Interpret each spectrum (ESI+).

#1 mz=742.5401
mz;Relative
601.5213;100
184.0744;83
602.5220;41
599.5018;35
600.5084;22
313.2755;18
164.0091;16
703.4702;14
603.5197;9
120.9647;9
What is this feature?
The ion is C41H77NO8P+. Likely class: Glycerophospholipids. RT = 8.3 min.
Fragment ions: 184.0744: C5H15NO4P+ | 313.2755: C19H37O3+ | 601.5213: C39H69O4+ loss of C2H8NO4P

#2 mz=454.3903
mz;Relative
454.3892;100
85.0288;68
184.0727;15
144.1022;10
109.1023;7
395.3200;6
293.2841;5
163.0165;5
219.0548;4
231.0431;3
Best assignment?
acylcarnitine; CAR 20:1; C27H51NO4; [M+H]+. The chain is known only by its carbons and double bonds. RT = 7.7 min.
Fragment ions: 85.0288: C4H5O2+ | 109.1023: C8H13+ | 144.1022: C7H14NO2+ | 454.3892: precursor

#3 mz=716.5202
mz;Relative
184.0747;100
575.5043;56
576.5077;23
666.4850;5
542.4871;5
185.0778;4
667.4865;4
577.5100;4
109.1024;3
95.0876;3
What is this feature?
The ion is C39H75NO8P+. Likely class: Glycerophospholipids. RT = 8.2 min.
Fragment ions: 184.0747: C5H15NO4P+ | 575.5043: C37H67O4+ loss of C2H8NO4P

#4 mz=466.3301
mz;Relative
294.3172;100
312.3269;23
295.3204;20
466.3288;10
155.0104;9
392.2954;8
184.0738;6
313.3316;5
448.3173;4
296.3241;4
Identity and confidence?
Likely formula C23H48NO6P ([M+H]+, ion C23H49NO6P+). Likely class: Glycerophospholipids. RT = 7.2 min.
Fragment ions: 155.0104: C3H8O5P+ | 184.0738: C5H15NO4P+ | 294.3172: C20H40N+ loss of C3H9O6P | 312.3269: C20H42NO+ loss of C3H7O5P | 392.2954: C20H43NO4P+ loss of C3H6O2 | 466.3288: precursor
Structure candidates for C23H48NO6P [M+H]+, most likely first: CCCCCCCCC=CCCCCCCCCNCCOP(=O)(O)OCC(O)CO (in silico) (9%) | not listed (91%)

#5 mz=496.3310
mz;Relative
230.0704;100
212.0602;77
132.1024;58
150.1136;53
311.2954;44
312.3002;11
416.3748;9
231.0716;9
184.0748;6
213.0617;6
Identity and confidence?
Likely formula C24H49NO7S ([M+H]+, ion C24H50NO7S+). RT = 7.6 min.
Fragment ions: 132.1024: C6H14NO2+ | 150.1136: C6H16NO3+ | 212.0602: C6H14NO5S+ | 230.0704: C6H16NO6S+ | 311.2954: C20H39O2+ loss of C4H11NO5S | 416.3748: C24H50NO4+ loss of SO3
Structure candidates for C24H49NO7S [M+H]+, most likely first: CCCCCCCCCCCCCCCCCC(=O)OCCN(CCO)CCOS(=O)(=O)O (in silico) (21%) | not listed (79%)

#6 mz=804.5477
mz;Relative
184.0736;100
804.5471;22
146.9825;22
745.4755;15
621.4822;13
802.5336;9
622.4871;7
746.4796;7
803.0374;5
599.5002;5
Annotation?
The ion is C44H80NNaO8P+. Likely class: Glycerophospholipids. RT = 8.5 min.
Fragment ions: 146.9825: C2H5NaO4P+ | 804.5471: precursor

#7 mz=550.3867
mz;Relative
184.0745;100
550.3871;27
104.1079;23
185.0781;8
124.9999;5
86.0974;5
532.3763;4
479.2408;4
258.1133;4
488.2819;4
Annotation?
Level 3: LPC 20:1 | C28H56NO7P | [M+H]+. Double-bond position and branching are not determined. RT = 7.2 min.
Fragment ions: 86.0974: C5H12N+ | 104.1079: C5H14NO+ | 124.9999: C2H6O4P+ | 184.0745: C5H15NO4P+ | 550.3871: precursor

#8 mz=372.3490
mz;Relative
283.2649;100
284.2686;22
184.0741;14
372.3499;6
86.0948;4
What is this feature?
The ion is C22H46NO3+. RT = 7.2 min.
Fragment ions: 283.2649: C18H35O2+ loss of C4H11NO | 372.3499: precursor

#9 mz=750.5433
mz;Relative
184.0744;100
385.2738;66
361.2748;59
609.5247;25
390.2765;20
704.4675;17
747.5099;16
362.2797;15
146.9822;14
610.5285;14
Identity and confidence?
The ion is C43H77NO7P+. Likely class: Glycerophospholipids. RT = 8.3 min.
Fragment ions: 184.0744: C5H15NO4P+ | 361.2748: C23H37O3+ | 385.2738: C18H42O6P+

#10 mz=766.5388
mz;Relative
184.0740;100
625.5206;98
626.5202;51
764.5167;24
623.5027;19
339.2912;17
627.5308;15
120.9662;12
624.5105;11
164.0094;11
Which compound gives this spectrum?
The ion is C43H77NO8P+. Likely class: Glycerophospholipids. RT = 8.3 min.
Fragment ions: 184.0740: C5H15NO4P+ | 339.2912: C21H39O3+ | 623.5027: C34H72O7P+ loss of C9H5NO

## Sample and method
Source: Mus musculus
Mass spectrometer: impact
Preparation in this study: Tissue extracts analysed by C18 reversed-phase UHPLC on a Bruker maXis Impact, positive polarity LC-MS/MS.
Method: C18 RP-UHPLC positive maXis Impact
Treatment: Trichomonas colonization
Material: vagina
